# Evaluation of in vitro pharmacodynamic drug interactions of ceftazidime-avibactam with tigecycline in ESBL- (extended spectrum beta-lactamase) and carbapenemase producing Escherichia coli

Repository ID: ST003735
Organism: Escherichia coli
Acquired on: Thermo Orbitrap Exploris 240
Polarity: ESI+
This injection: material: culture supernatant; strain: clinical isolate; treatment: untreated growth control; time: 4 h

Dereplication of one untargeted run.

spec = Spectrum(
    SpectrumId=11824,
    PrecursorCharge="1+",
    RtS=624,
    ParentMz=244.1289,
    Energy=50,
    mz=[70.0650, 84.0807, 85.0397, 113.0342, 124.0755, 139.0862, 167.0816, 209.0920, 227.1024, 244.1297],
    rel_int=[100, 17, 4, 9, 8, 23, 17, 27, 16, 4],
    ion=["C4H8N+", "C5H10N+", "C3H5N2O+", "C4H5N2O2+", "C7H10NO+", "C7H11N2O+", "C8H11N2O2+", "C10H13N2O3+", "C10H15N2O4+", "C10H18N3O4+ (precursor)"]
)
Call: Composition C10H18N3O4+; not identified further. (p = 0.99)

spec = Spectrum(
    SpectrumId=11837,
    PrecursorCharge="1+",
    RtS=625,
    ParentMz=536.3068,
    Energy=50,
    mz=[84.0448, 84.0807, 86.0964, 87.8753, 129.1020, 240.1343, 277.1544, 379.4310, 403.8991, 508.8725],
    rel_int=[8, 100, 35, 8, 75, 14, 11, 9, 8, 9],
    ion=["C4H6NO+", "C5H10N+", "C5H12N+", "", "C6H13N2O+", "C11H18N3O3+", "C15H21N2O3+", "", "", ""]
)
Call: Likely formula C26H41N5O7 ([M+H]+, ion C26H42N5O7+). (p = 0.96).
Possible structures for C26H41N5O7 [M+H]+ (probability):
CCC(C)C(N)C(=O)NC(CCC(=O)O)C(=O)NC(CCCCN)C(=O)NC(Cc1ccccc1)C(=O)O (in silico), p=20%
none of these, p=80%

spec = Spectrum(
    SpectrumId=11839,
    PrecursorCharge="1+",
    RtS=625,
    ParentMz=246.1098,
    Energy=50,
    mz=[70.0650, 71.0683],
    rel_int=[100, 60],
    ion=["C4H8N+", ""]
)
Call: Composition C12H17NNaO3+; not identified further. This ion alone may not settle the call. (p = 0.98)
